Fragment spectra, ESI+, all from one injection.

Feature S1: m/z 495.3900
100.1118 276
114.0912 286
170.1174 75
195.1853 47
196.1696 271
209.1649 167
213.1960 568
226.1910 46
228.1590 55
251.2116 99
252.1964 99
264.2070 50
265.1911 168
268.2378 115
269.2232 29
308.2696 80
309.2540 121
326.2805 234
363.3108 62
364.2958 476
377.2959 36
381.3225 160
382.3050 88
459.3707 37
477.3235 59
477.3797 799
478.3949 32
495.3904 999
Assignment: Ion C27H51N4O4+, likely [M+H]+ of C27H50N4O4; structure open. (p = 0.88). Retention 9.1 min.
Peak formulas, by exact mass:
- 495.3904 = precursor
- 477.3797 = C27H49N4O3+
- 381.3225 = C21H41N4O2+
- 377.2959 = C26H37N2+
- 364.2958 = C21H38N3O2+
- 363.3108 = C21H39N4O+
- 326.2805 = C18H36N3O2+
- 309.2540 = C18H33N2O2+
- 308.2696 = C18H34N3O+
- 268.2378 = C15H30N3O+
- 265.1911 = C15H25N2O2+
- 264.2070 = C15H26N3O+
- 252.1964 = C15H26NO2+
- 251.2116 = C15H27N2O+
- 228.1590 = C12H22NO3+
- 226.1910 = C12H24N3O+
- 213.1960 = C12H25N2O+
- 209.1649 = C12H21N2O+
- 196.1696 = C12H22NO+
- 195.1853 = C12H23N2+
- 170.1174 = C9H16NO2+
- 114.0912 = C6H12NO+
- 100.1118 = C6H14N+

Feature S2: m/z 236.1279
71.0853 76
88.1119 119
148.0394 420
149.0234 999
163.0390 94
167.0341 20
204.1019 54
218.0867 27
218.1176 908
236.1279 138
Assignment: Ion C13H18NO3+, likely [M+H]+ of C13H17NO3; structure open. Class: Benzene and substituted derivatives. (p = 1.00). Retention 9.2 min.
Peak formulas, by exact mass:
- 236.1279 = precursor
- 218.1176 = C13H16NO2+
- 204.1019 = C12H14NO2+
- 163.0390 = C9H7O3+
- 149.0234 = C8H5O3+
- 148.0394 = C8H6NO2+
- 88.1119 = C5H14N+
- 71.0853 = C5H11+
Structure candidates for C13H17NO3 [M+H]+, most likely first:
- 0.20 2-(2-methylbutylcarbamoyl)benzoic acid, CCC(C)CNC(=O)c1ccccc1C(=O)O
- 0.05 2-(3-methylbutylcarbamoyl)benzoic acid, CC(C)CCNC(=O)c1ccccc1C(=O)O
- 0.75 none of these

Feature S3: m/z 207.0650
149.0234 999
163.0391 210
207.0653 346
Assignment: Ion formula C11H11O4+; adduct and structure open. (p = 0.99). Retention 9.3 min.
Peak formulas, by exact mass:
- 207.0653 = precursor
- 163.0391 = C9H7O3+
- 149.0234 = C8H5O3+

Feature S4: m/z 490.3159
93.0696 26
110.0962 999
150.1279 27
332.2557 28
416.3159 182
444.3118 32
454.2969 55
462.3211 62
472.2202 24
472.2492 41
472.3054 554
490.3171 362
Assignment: Ion formula C28H44NO6+; adduct and structure open. (p = 1.00). Retention 9.6 min.
Peak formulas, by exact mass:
- 490.3171 = precursor
- 472.3054 = C28H42NO5+
- 462.3211 = C27H44NO5+
- 416.3159 = C26H42NO3+
- 110.0962 = C7H12N+

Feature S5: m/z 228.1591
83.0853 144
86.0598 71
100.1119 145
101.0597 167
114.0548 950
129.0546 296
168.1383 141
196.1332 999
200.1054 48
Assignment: Ion C12H22NO3+, likely [M+H]+ of C12H21NO3; structure open. (p = 0.99). Retention 9.6 min.
Peak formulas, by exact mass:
- 196.1332 = C11H18NO2+
- 168.1383 = C10H18NO+
- 129.0546 = C6H9O3+
- 114.0548 = C5H8NO2+
- 101.0597 = C5H9O2+
- 100.1119 = C6H14N+
- 86.0598 = C4H8NO+
- 83.0853 = C6H11+
Structure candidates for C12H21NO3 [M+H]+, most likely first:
- 0.16 COC(=O)CCCC(=O)NC1CCCCC1 (in silico)
- 0.84 none of these

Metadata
Source given for the study: environmental samples
Instrument: Q Exactive
Study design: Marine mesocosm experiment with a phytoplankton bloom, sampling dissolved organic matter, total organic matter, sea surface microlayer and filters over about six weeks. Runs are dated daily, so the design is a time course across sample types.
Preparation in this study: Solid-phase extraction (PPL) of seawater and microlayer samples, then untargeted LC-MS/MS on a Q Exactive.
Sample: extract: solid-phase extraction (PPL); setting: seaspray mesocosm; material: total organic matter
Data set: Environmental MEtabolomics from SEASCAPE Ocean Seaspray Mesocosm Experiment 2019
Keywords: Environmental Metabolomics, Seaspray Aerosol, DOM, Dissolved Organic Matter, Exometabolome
